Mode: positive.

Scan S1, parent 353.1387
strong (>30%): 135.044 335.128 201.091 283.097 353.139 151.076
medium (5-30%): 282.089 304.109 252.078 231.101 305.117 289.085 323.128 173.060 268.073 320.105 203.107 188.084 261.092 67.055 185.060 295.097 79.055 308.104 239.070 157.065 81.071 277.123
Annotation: The ion is C21H21O5+. CE 27.5.
Assigned peaks: m/z 67.055 C5H7+; m/z 79.055 C6H7+; m/z 81.071 C6H9+; m/z 135.044 C8H7O2+; m/z 151.076 C9H11O2+; m/z 157.065 C11H9O+; m/z 173.060 C11H9O2+; m/z 185.060 C12H9O2+; m/z 188.084 C12H12O2+•; m/z 201.091 C13H13O2+; m/z 203.107 C13H15O2+; m/z 231.101 C14H15O3+; m/z 239.070 C15H11O3+; m/z 252.078 C16H12O3+•; m/z 261.092 C18H13O2+ (loss of C3H8O3); m/z 268.073 C16H12O4+•; m/z 277.123 C19H17O2+ (loss of C2H4O3); m/z 282.089 C17H14O4+•; m/z 283.097 C17H15O4+ (loss of C4H6O); m/z 295.097 C18H15O4+ (loss of C3H6O); m/z 304.109 C20H16O3+•; m/z 305.117 C20H17O3+ (loss of CH4O2); m/z 320.105 C20H16O4+•; m/z 323.128 C20H19O4+ (loss of CH2O); m/z 335.128 C21H19O4+ (loss of H2O); m/z 353.139 C21H21O5+ (precursor)

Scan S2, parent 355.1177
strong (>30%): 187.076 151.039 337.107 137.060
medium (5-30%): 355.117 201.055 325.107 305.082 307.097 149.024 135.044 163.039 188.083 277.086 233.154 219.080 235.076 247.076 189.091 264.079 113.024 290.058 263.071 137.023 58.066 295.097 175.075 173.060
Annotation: The ion is C20H19O6+. CE 27.5.
Assigned peaks: m/z 113.024 C5H5O3+; m/z 135.044 C8H7O2+; m/z 137.023 C7H5O3+; m/z 137.060 C8H9O2+; m/z 149.024 C8H5O3+; m/z 151.039 C8H7O3+; m/z 163.039 C9H7O3+; m/z 173.060 C11H9O2+; m/z 175.075 C11H11O2+; m/z 187.076 C12H11O2+; m/z 188.083 C12H12O2+•; m/z 189.091 C12H13O2+; m/z 201.055 C12H9O3+; m/z 219.080 C16H11O+; m/z 235.076 C16H11O2+; m/z 247.076 C17H11O2+; m/z 263.071 C17H11O3+ (loss of C3H8O3); m/z 264.079 C17H12O3+•; m/z 277.086 C18H13O3+ (loss of C2H6O3); m/z 290.058 C18H10O4+•; m/z 295.097 C18H15O4+ (loss of C2H4O2); m/z 305.082 C19H13O4+ (loss of CH6O2); m/z 307.097 C19H15O4+ (loss of CH4O2); m/z 325.107 C19H17O5+ (loss of CH2O); m/z 337.107 C20H17O5+ (loss of H2O); m/z 355.117 C20H19O6+ (precursor)

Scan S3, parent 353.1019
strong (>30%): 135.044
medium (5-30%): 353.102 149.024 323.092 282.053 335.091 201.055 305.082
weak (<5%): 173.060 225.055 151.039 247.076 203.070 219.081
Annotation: The ion is C20H17O6+. CE 27.5.
Chance of each structure for C20H18O7 [M+H-H2O]+: Sesaminone, O=C(c1ccc2c(c1)OCO2)C1COC(c2ccc3c(c2)OCO3)C1CO (13%); paulownin, OC12COC(c3ccc4c(c3)OCO4)C1COC2c1ccc2c(c1)OCO2 (9%); 4-Hydroxysesamin, OC1OC(c2ccc3c(c2)OCO3)C2COC(c3ccc4c(c3)OCO4)C12 (8%); OC1(c2ccc3c(c2)OCO3)OCC2C(c3ccc4c(c3)OCO4)OCC21 (in silico) (4%); not listed (66%)
Assigned peaks: m/z 135.044 C8H7O2+; m/z 149.024 C8H5O3+; m/z 173.060 C11H9O2+; m/z 201.055 C12H9O3+; m/z 282.053 C16H10O5+•; m/z 305.082 C19H13O4+ (loss of CH4O2); m/z 323.092 C19H15O5+ (loss of CH2O); m/z 335.091 C20H15O5+ (loss of H2O); m/z 353.102 C20H17O6+ (precursor)

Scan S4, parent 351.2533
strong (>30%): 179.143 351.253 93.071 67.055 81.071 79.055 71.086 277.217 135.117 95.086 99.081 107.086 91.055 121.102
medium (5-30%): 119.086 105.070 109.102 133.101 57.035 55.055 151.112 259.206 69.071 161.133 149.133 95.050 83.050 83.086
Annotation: The ion is C21H35O4+. CE 27.5.
Assigned peaks: m/z 55.055 C4H7+; m/z 57.035 C3H5O+; m/z 67.055 C5H7+; m/z 69.071 C5H9+; m/z 71.086 C5H11+; m/z 79.055 C6H7+; m/z 81.071 C6H9+; m/z 83.050 C5H7O+; m/z 83.086 C6H11+; m/z 91.055 C7H7+; m/z 93.071 C7H9+; m/z 95.050 C6H7O+; m/z 95.086 C7H11+; m/z 99.081 C6H11O+; m/z 105.070 C8H9+; m/z 107.086 C8H11+; m/z 109.102 C8H13+; m/z 119.086 C9H11+; m/z 121.102 C9H13+; m/z 133.101 C10H13+; m/z 135.117 C10H15+; m/z 149.133 C11H17+; m/z 151.112 C10H15O+; m/z 161.133 C12H17+; m/z 179.143 C12H19O+; m/z 259.206 C18H27O+ (loss of C3H8O3); m/z 277.217 C18H29O2+ (loss of C3H6O2); m/z 351.253 C21H35O4+ (precursor)

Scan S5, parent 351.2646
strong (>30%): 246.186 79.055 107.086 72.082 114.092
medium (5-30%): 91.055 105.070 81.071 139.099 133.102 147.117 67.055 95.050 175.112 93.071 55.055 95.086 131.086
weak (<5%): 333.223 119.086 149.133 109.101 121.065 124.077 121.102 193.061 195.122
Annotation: The ion is C20H35N2O3+. CE 27.5.
Assigned peaks: m/z 55.055 C4H7+; m/z 67.055 C5H7+; m/z 72.082 C4H10N+; m/z 79.055 C6H7+; m/z 81.071 C6H9+; m/z 91.055 C7H7+; m/z 93.071 C7H9+; m/z 95.050 C6H7O+; m/z 95.086 C7H11+; m/z 105.070 C8H9+; m/z 107.086 C8H11+; m/z 109.101 C8H13+; m/z 114.092 C6H12NO+; m/z 119.086 C9H11+; m/z 131.086 C10H11+; m/z 133.102 C10H13+; m/z 147.117 C11H15+; m/z 149.133 C11H17+; m/z 175.112 C12H15O+; m/z 246.186 C16H24NO+

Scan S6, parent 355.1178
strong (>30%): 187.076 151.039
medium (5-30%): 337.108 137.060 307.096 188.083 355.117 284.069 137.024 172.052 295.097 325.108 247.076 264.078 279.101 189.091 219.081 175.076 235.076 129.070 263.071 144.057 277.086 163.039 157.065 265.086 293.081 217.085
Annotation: The ion is C20H19O6+. CE 27.5.
Assigned peaks: m/z 129.070 C10H9+; m/z 137.024 C7H5O3+; m/z 137.060 C8H9O2+; m/z 151.039 C8H7O3+; m/z 157.065 C11H9O+; m/z 163.039 C9H7O3+; m/z 172.052 C11H8O2+•; m/z 175.076 C11H11O2+; m/z 187.076 C12H11O2+; m/z 188.083 C12H12O2+•; m/z 189.091 C12H13O2+; m/z 219.081 C16H11O+; m/z 235.076 C16H11O2+; m/z 247.076 C17H11O2+; m/z 263.071 C17H11O3+ (loss of C3H8O3); m/z 264.078 C17H12O3+•; m/z 265.086 C17H13O3+ (loss of C3H6O3); m/z 279.101 C18H15O3+ (loss of C2H4O3); m/z 284.069 C16H12O5+•; m/z 293.081 C18H13O4+ (loss of C2H6O2); m/z 295.097 C18H15O4+ (loss of C2H4O2); m/z 325.108 C19H17O5+ (loss of CH2O); m/z 337.108 C20H17O5+ (loss of H2O); m/z 355.117 C20H19O6+ (precursor)

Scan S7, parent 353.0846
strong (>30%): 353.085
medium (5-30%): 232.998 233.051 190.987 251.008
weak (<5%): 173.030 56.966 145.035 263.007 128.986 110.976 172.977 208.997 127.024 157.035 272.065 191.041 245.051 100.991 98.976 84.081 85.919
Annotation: No confident match or formula. CE 27.5.

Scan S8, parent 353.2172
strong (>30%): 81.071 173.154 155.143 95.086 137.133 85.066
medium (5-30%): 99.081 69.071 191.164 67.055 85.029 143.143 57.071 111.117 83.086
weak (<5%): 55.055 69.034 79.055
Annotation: Ion C16H33O8+, likely [M+H]+ of C16H32O8; structure open. Likely class: Fatty Acyls. CE 27.5.
Assigned peaks: m/z 57.071 C4H9+; m/z 67.055 C5H7+; m/z 69.071 C5H9+; m/z 81.071 C6H9+; m/z 83.086 C6H11+; m/z 85.029 C4H5O2+; m/z 85.066 C5H9O+; m/z 95.086 C7H11+; m/z 99.081 C6H11O+; m/z 111.117 C8H15+; m/z 137.133 C10H17+; m/z 143.143 C9H19O+; m/z 155.143 C10H19O+; m/z 173.154 C10H21O2+; m/z 191.164 C10H23O3+

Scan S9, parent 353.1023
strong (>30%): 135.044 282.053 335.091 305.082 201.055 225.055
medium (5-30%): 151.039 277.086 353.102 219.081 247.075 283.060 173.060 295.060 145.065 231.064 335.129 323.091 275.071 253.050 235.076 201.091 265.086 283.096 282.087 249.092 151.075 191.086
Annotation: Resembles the [M+H-H2O]+ spectrum of Sesamin (c1cc2c(cc1C1OCC3C(c4ccc5c(c4)OCO5)OCC13)OCO2, m/z 337.1071); the precursor differs by +O. That gives C20H17O6+. Most simply an extra oxygen (hydroxylated or oxidized form), position undetermined. The scaffold is a hypothesis. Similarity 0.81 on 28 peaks. CE 27.5.
Assigned peaks: m/z 135.044 C8H7O2+; m/z 145.065 C10H9O+; m/z 151.039 C8H7O3+; m/z 173.060 C11H9O2+; m/z 201.055 C12H9O3+; m/z 219.081 C16H11O+; m/z 225.055 C14H9O3+; m/z 235.076 C16H11O2+; m/z 247.075 C17H11O2+; m/z 249.092 C17H13O2+; m/z 253.050 C15H9O4+; m/z 265.086 C17H13O3+ (loss of C3H4O3); m/z 275.071 C18H11O3+ (loss of C2H6O3); m/z 277.086 C18H13O3+ (loss of C2H4O3); m/z 282.053 C16H10O5+•; m/z 283.060 C16H11O5+ (loss of C4H6O); m/z 295.060 C17H11O5+ (loss of C3H6O); m/z 305.082 C19H13O4+ (loss of CH4O2); m/z 323.091 C19H15O5+ (loss of CH2O); m/z 335.091 C20H15O5+ (loss of H2O); m/z 353.102 C20H17O6+ (precursor)

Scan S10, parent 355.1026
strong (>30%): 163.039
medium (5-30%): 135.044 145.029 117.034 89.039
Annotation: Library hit: Chlorogenic Acid; C16H18O9; [M+H]+; O=C(C=Cc1ccc(O)c(O)c1)OC1CC(O)(C(=O)O)CC(O)C1O. The isomer Cryptochlorogenic acid (O=C(C=Cc1ccc(O)c(O)c1)OC1C(O)CC(O)(C(=O)O)CC1O) fits about as well. Belongs to Organic oxygen compounds > Organooxygen compounds. CE 27.5.
Assigned peaks: m/z 89.039 C7H5+; m/z 117.034 C8H5O+; m/z 135.044 C8H7O2+; m/z 145.029 C9H5O2+; m/z 163.039 C9H7O3+

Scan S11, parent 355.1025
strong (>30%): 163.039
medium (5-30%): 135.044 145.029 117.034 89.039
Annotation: [M+H]+, C16H18O9, O=C(C=Cc1ccc(O)c(O)c1)OC1CC(O)(C(=O)O)CC(O)C1O, Chlorogenic Acid [level 2] Could also be Cryptochlorogenic acid (O=C(C=Cc1ccc(O)c(O)c1)OC1C(O)CC(O)(C(=O)O)CC1O). Belongs to Organooxygen compounds. CE 27.5.
Assigned peaks: m/z 89.039 C7H5+; m/z 117.034 C8H5O+; m/z 135.044 C8H7O2+; m/z 145.029 C9H5O2+; m/z 163.039 C9H7O3+

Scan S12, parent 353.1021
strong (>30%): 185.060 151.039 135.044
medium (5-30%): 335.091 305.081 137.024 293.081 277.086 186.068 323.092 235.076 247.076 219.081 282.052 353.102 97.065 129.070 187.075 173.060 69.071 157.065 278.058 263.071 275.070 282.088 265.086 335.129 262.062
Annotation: The ion is C20H17O6+. CE 27.5.
Assigned peaks: m/z 69.071 C5H9+; m/z 97.065 C6H9O+; m/z 129.070 C10H9+; m/z 135.044 C8H7O2+; m/z 137.024 C7H5O3+; m/z 151.039 C8H7O3+; m/z 157.065 C11H9O+; m/z 173.060 C11H9O2+; m/z 185.060 C12H9O2+; m/z 186.068 C12H10O2+•; m/z 187.075 C12H11O2+; m/z 219.081 C16H11O+; m/z 235.076 C16H11O2+; m/z 247.076 C17H11O2+; m/z 263.071 C17H11O3+ (loss of C3H6O3); m/z 265.086 C17H13O3+ (loss of C3H4O3); m/z 275.070 C18H11O3+ (loss of C2H6O3); m/z 277.086 C18H13O3+ (loss of C2H4O3); m/z 282.052 C16H10O5+•; m/z 293.081 C18H13O4+ (loss of C2H4O2); m/z 305.081 C19H13O4+ (loss of CH4O2); m/z 323.092 C19H15O5+ (loss of CH2O); m/z 335.091 C20H15O5+ (loss of H2O); m/z 353.102 C20H17O6+ (precursor)

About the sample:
Source given for the study: Zanthoxylum armatum
Mass spectrometer: Q Exactive
Data set: Reference metabolome of Zanthoxylum armatum, several tissues, redundant spectra removed
